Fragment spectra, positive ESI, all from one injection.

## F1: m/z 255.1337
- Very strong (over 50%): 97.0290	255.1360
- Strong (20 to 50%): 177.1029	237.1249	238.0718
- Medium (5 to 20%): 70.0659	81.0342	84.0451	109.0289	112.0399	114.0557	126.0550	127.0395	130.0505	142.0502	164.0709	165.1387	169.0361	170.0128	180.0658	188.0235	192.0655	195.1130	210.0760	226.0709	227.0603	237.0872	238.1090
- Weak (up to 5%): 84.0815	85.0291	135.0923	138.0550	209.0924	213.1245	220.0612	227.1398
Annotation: Composition C12H19N2O4+; not identified further. (p = 0.97). Elutes at 229 s.
Annotated peaks: 255.1360 C12H19N2O4+ (precursor); 238.1090 C12H16NO4+; 237.1249 C12H17N2O3+; 213.1245 C10H17N2O3+; 210.0760 C10H12NO4+; 209.0924 C10H13N2O3+; 195.1130 C10H15N2O2+; 192.0655 C10H10NO3+; 180.0658 C9H10NO3+; 177.1029 C10H13N2O+; 165.1387 C10H17N2+; 164.0709 C9H10NO2+; 142.0502 C6H8NO3+; 138.0550 C7H8NO2+; 135.0923 C8H11N2+; 130.0505 C5H8NO3+; 127.0395 C6H7O3+; 126.0550 C6H8NO2+; 114.0557 C5H8NO2+; 112.0399 C5H6NO2+; 109.0289 C6H5O2+; 97.0290 C5H5O2+; 85.0291 C4H5O2+; 84.0815 C5H10N+; 84.0451 C4H6NO+; 81.0342 C5H5O+; 70.0659 C4H8N+

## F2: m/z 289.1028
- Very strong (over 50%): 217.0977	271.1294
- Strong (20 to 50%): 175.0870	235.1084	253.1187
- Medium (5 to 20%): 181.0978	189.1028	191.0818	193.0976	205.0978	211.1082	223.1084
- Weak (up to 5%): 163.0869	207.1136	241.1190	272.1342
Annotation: No confident match or formula. Elutes at 230 s.

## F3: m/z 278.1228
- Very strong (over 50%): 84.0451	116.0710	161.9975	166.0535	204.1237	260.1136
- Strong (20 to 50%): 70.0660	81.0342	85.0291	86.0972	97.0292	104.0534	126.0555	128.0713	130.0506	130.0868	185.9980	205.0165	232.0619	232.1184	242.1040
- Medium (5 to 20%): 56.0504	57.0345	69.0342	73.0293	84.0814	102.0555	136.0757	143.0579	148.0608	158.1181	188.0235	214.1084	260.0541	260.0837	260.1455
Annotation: C11H20NO7+; most likely C11H19NO7 as [M+H]+. No structure assigned. (p = 0.94). Elutes at 230 s.
Annotated peaks: 260.1136 C11H18NO6+; 242.1040 C11H16NO5+; 232.1184 C10H18NO5+; 214.1084 C10H16NO4+; 204.1237 C9H18NO4+; 158.1181 C8H16NO2+; 148.0608 C5H10NO4+; 136.0757 C8H10NO+; 130.0868 C6H12NO2+; 130.0506 C5H8NO3+; 128.0713 C6H10NO2+; 126.0555 C6H8NO2+; 116.0710 C5H10NO2+; 102.0555 C4H8NO2+; 97.0292 C5H5O2+; 86.0972 C5H12N+; 85.0291 C4H5O2+; 84.0814 C5H10N+; 84.0451 C4H6NO+; 81.0342 C5H5O+; 73.0293 C3H5O2+; 70.0660 C4H8N+; 69.0342 C4H5O+; 57.0345 C3H5O+; 56.0504 C3H6N+

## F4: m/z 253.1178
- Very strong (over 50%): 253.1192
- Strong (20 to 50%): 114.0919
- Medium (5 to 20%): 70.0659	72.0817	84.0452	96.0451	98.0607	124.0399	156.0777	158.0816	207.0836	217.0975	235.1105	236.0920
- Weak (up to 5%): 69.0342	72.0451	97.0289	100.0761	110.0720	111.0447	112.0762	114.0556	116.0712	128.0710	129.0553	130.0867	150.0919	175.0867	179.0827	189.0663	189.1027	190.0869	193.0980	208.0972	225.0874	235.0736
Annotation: Composition C12H17N2O4+; not identified further. (p = 0.98). Elutes at 232 s.
Annotated peaks: 253.1192 C12H17N2O4+ (precursor); 236.0920 C12H14NO4+; 225.0874 C10H13N2O4+; 217.0975 C12H13N2O2+; 208.0972 C11H14NO3+; 193.0980 C10H13N2O2+; 190.0869 C11H12NO2+; 189.1027 C11H13N2O+; 189.0663 C10H9N2O2+; 179.0827 C9H11N2O2+; 175.0867 C10H11N2O+; 158.0816 C7H12NO3+; 150.0919 C9H12NO+; 130.0867 C6H12NO2+; 129.0553 C6H9O3+; 128.0710 C6H10NO2+; 124.0399 C6H6NO2+; 116.0712 C5H10NO2+; 114.0919 C6H12NO+; 114.0556 C5H8NO2+; 112.0762 C6H10NO+; 111.0447 C6H7O2+; 100.0761 C5H10NO+; 98.0607 C5H8NO+; 97.0289 C5H5O2+; 96.0451 C5H6NO+; 84.0452 C4H6NO+; 72.0817 C4H10N+; 72.0451 C3H6NO+; 70.0659 C4H8N+; 69.0342 C4H5O+

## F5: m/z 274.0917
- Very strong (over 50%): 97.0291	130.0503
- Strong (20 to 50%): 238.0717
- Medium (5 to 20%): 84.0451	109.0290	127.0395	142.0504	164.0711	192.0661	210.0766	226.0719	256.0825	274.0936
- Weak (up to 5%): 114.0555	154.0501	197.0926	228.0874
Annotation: Composition C11H16NO7+; not identified further. Likely class: Carboxylic acids and derivatives. (p = 0.99). Elutes at 233 s.
Annotated peaks: 274.0936 C11H16NO7+ (precursor); 256.0825 C11H14NO6+; 238.0717 C11H12NO5+; 228.0874 C10H14NO5+; 226.0719 C10H12NO5+; 210.0766 C10H12NO4+; 192.0661 C10H10NO3+; 164.0711 C9H10NO2+; 154.0501 C7H8NO3+; 142.0504 C6H8NO3+; 130.0503 C5H8NO3+; 127.0395 C6H7O3+; 114.0555 C5H8NO2+; 109.0290 C6H5O2+; 97.0291 C5H5O2+; 84.0451 C4H6NO+
Chance of each structure for C11H17NO8 [M+H-H2O]+: N-Fructosyl pyroglutamate, O=C(O)C1CCC(=O)N1CC1(O)OC(CO)C(O)C1O (0.12); O=C(O)C1CCC(=O)N1CC1(O)OCC(O)C(O)C1O (0.07); O=C(CN1C(=O)CCC1C(=O)O)C(O)C(O)C(O)CO (0.04); not listed (0.77)

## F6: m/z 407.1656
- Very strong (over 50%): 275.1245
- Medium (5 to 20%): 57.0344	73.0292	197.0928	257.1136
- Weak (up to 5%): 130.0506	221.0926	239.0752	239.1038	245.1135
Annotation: C16H27N2O10+; most likely C16H26N2O10 as [M+H]+. No structure assigned. (p = 0.97). Elutes at 234 s.
Annotated peaks: 275.1245 C11H19N2O6+; 257.1136 C11H17N2O5+; 239.1038 C11H15N2O4+; 221.0926 C11H13N2O3+; 197.0928 C9H13N2O3+; 130.0506 C5H8NO3+; 73.0292 C3H5O2+; 57.0344 C3H5O+

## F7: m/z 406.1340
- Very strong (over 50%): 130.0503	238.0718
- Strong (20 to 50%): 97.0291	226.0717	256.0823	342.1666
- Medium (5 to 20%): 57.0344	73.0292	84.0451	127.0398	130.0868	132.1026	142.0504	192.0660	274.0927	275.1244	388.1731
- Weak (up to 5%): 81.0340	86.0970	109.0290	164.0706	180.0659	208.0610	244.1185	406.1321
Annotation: Composition C16H24NO11+; not identified further. (p = 0.95). Elutes at 236 s.
Annotated peaks: 406.1321 C16H24NO11+ (precursor); 274.0927 C11H16NO7+; 256.0823 C11H14NO6+; 244.1185 C11H18NO5+; 238.0718 C11H12NO5+; 226.0717 C10H12NO5+; 192.0660 C10H10NO3+; 142.0504 C6H8NO3+; 132.1026 C6H14NO2+; 130.0868 C6H12NO2+; 130.0503 C5H8NO3+; 127.0398 C6H7O3+; 97.0291 C5H5O2+; 84.0451 C4H6NO+; 73.0292 C3H5O2+; 57.0344 C3H5O+

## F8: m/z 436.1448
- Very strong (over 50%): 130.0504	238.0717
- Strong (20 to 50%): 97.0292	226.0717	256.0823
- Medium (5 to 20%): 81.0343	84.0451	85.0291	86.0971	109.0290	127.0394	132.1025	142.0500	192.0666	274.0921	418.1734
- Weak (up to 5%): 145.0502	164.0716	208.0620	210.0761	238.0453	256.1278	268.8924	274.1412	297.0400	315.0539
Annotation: Composition C17H26NO12+; not identified further. (p = 0.94). Elutes at 237 s.
Annotated peaks: 256.0823 C11H14NO6+; 238.0717 C11H12NO5+; 226.0717 C10H12NO5+; 208.0620 C10H10NO4+; 192.0666 C10H10NO3+; 142.0500 C6H8NO3+; 132.1025 C6H14NO2+; 130.0504 C5H8NO3+; 127.0394 C6H7O3+; 109.0290 C6H5O2+; 97.0292 C5H5O2+; 86.0971 C5H12N+; 85.0291 C4H5O2+; 84.0451 C4H6NO+; 81.0343 C5H5O+

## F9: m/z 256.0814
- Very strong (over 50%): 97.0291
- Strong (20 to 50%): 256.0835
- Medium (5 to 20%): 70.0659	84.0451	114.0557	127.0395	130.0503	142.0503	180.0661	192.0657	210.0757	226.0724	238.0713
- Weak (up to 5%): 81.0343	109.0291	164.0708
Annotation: Composition C11H14NO6+; not identified further. Likely class: Carboxylic acids and derivatives. (p = 0.99). Elutes at 237 s.
Annotated peaks: 256.0835 C11H14NO6+ (precursor); 238.0713 C11H12NO5+; 226.0724 C10H12NO5+; 192.0657 C10H10NO3+; 180.0661 C9H10NO3+; 164.0708 C9H10NO2+; 142.0503 C6H8NO3+; 130.0503 C5H8NO3+; 127.0395 C6H7O3+; 114.0557 C5H8NO2+; 109.0291 C6H5O2+; 97.0291 C5H5O2+; 84.0451 C4H6NO+; 70.0659 C4H8N+

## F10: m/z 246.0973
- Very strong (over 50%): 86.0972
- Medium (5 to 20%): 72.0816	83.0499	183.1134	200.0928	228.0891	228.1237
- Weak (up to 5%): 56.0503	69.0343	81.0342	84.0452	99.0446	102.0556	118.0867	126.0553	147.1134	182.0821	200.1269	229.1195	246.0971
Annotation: C10H16NO6+; most likely C10H15NO6 as [M+H]+. No structure assigned. (p = 0.86). Elutes at 237 s.
Annotated peaks: 246.0971 C10H16NO6+ (precursor); 200.0928 C9H14NO4+; 118.0867 C5H12NO2+; 102.0556 C4H8NO2+; 86.0972 C5H12N+; 84.0452 C4H6NO+; 83.0499 C5H7O+; 72.0816 C4H10N+

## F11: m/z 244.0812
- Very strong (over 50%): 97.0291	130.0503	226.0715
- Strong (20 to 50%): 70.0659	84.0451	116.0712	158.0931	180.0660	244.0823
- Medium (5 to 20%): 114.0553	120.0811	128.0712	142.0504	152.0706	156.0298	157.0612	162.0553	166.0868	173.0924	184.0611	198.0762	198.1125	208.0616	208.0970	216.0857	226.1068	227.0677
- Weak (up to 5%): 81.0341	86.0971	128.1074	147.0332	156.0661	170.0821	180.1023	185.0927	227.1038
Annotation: Composition C10H14NO6+; not identified further. Likely class: Carboxylic acids and derivatives. (p = 1.00). Elutes at 237 s.
Annotated peaks: 244.0823 C10H14NO6+ (precursor); 226.0715 C10H12NO5+; 208.0616 C10H10NO4+; 198.0762 C9H12NO4+; 184.0611 C8H10NO4+; 180.0660 C9H10NO3+; 170.0821 C8H12NO3+; 166.0868 C9H12NO2+; 162.0553 C9H8NO2+; 156.0661 C7H10NO3+; 156.0298 C6H6NO4+; 152.0706 C8H10NO2+; 142.0504 C6H8NO3+; 130.0503 C5H8NO3+; 128.1074 C7H14NO+; 128.0712 C6H10NO2+; 120.0811 C8H10N+; 116.0712 C5H10NO2+; 114.0553 C5H8NO2+; 97.0291 C5H5O2+; 84.0451 C4H6NO+; 81.0341 C5H5O+; 70.0659 C4H8N+

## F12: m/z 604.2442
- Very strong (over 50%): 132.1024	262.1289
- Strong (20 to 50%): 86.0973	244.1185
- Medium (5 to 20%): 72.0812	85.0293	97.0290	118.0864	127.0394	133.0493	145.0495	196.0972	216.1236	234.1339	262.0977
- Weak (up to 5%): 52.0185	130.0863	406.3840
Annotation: C23H42NO17+; most likely C23H41NO17 as [M+H]+. No structure assigned. (p = 0.92). Elutes at 237 s.
Annotated peaks: 262.1289 C11H20NO6+; 244.1185 C11H18NO5+; 234.1339 C10H20NO5+; 216.1236 C10H18NO4+; 196.0972 C10H14NO3+; 145.0495 C6H9O4+; 133.0493 C5H9O4+; 132.1024 C6H14NO2+; 130.0863 C6H12NO2+; 127.0394 C6H7O3+; 118.0864 C5H12NO2+; 97.0290 C5H5O2+; 86.0973 C5H12N+; 85.0293 C4H5O2+; 72.0812 C4H10N+

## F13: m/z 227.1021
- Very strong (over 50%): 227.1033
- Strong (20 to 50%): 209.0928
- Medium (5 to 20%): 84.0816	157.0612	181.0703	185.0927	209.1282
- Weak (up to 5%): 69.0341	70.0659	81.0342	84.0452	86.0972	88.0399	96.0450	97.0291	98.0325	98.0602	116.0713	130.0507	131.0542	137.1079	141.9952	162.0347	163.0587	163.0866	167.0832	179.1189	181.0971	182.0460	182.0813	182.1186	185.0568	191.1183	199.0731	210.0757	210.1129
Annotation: Composition C10H15N2O4+; not identified further. (p = 1.00). Elutes at 238 s.
Annotated peaks: 227.1033 C10H15N2O4+ (precursor); 209.0928 C10H13N2O3+; 199.0731 C8H11N2O4+; 185.0927 C8H13N2O3+; 185.0568 C7H9N2O4+; 182.0813 C9H12NO3+; 182.0460 C8H8NO4+; 181.0971 C9H13N2O2+; 167.0832 C8H11N2O2+; 163.0866 C9H11N2O+; 157.0612 C6H9N2O3+; 137.1079 C8H13N2+; 130.0507 C5H8NO3+; 116.0713 C5H10NO2+; 98.0602 C5H8NO+; 97.0291 C5H5O2+; 96.0450 C5H6NO+; 88.0399 C3H6NO2+; 86.0972 C5H12N+; 84.0816 C5H10N+; 84.0452 C4H6NO+; 81.0342 C5H5O+; 70.0659 C4H8N+; 69.0341 C4H5O+

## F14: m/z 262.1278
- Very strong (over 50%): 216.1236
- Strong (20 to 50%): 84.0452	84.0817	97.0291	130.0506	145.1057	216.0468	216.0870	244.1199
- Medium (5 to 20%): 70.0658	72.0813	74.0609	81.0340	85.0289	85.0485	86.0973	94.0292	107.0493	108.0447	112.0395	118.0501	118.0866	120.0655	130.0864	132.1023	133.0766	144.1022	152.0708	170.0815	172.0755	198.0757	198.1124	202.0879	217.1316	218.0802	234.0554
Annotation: Composition C11H20NO6+; not identified further. Likely class: Carboxylic acids and derivatives. (p = 1.00). Elutes at 241 s.
Annotated peaks: 244.1199 C11H18NO5+; 216.1236 C10H18NO4+; 216.0870 C9H14NO5+; 172.0755 C11H10NO+; 170.0815 C8H12NO3+; 152.0708 C8H10NO2+; 144.1022 C7H14NO2+; 132.1023 C6H14NO2+; 130.0864 C6H12NO2+; 130.0506 C5H8NO3+; 120.0655 C4H10NO3+; 118.0866 C5H12NO2+; 118.0501 C4H8NO3+; 112.0395 C5H6NO2+; 108.0447 C6H6NO+; 107.0493 C7H7O+; 97.0291 C5H5O2+; 94.0292 C5H4NO+; 86.0973 C5H12N+; 85.0289 C4H5O2+; 84.0817 C5H10N+; 84.0452 C4H6NO+; 81.0340 C5H5O+; 74.0609 C3H8NO+; 72.0813 C4H10N+; 70.0658 C4H8N+

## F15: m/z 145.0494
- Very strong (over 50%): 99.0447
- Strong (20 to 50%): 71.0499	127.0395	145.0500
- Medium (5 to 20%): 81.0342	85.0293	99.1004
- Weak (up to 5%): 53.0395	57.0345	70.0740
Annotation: Composition C6H9O4+; not identified further. (p = 1.00). Elutes at 242 s.
Annotated peaks: 145.0500 C6H9O4+ (precursor); 127.0395 C6H7O3+; 99.0447 C5H7O2+; 85.0293 C4H5O2+; 81.0342 C5H5O+; 71.0499 C4H7O+; 53.0395 C4H5+

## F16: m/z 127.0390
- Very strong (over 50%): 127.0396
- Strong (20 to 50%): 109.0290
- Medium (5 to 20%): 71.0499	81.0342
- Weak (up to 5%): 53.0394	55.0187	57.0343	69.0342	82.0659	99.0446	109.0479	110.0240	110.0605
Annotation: Composition C6H7O3+; not identified further. (p = 1.00). Elutes at 242 s.
Annotated peaks: 127.0396 C6H7O3+ (precursor); 109.0290 C6H5O2+; 99.0446 C5H7O2+; 81.0342 C5H5O+; 71.0499 C4H7O+; 55.0187 C3H3O+; 53.0394 C4H5+

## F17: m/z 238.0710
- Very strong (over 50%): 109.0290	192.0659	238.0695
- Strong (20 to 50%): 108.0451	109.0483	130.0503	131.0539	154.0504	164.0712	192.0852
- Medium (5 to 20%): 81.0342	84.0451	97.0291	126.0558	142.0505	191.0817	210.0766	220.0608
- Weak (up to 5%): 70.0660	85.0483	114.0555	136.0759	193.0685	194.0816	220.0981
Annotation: Composition C11H12NO5+; not identified further. Likely class: Carboxylic acids and derivatives. (p = 1.00). Elutes at 246 s.
Annotated peaks: 238.0695 C11H12NO5+ (precursor); 220.0608 C11H10NO4+; 210.0766 C10H12NO4+; 192.0659 C10H10NO3+; 164.0712 C9H10NO2+; 154.0504 C7H8NO3+; 142.0505 C6H8NO3+; 130.0503 C5H8NO3+; 126.0558 C6H8NO2+; 114.0555 C5H8NO2+; 109.0290 C6H5O2+; 108.0451 C6H6NO+; 97.0291 C5H5O2+; 84.0451 C4H6NO+; 81.0342 C5H5O+

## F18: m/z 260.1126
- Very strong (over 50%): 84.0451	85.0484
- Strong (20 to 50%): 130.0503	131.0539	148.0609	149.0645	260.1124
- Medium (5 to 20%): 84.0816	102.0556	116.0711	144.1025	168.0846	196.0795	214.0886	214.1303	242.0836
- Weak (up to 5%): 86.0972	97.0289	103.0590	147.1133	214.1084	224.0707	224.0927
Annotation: C11H18NO6+; most likely C11H17NO6 as [M+H]+. No structure assigned. Likely class: Carboxylic acids and derivatives. (p = 0.97). Elutes at 246 s.
Annotated peaks: 260.1124 C11H18NO6+ (precursor); 148.0609 C5H10NO4+; 144.1025 C7H14NO2+; 130.0503 C5H8NO3+; 116.0711 C5H10NO2+; 102.0556 C4H8NO2+; 97.0289 C5H5O2+; 86.0972 C5H12N+; 84.0816 C5H10N+; 84.0451 C4H6NO+

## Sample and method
Source given for the study: cereal vinegar sediment (food)
Acquired on: Q Exactive HF-X
Material: cereal vinegar sediment
Method: positive mode, HSS T3, Q Exactive HF-X
Extract: 80% methanol
Dataset: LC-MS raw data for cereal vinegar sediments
Tags: cereal vinegar sediment, LC-MS
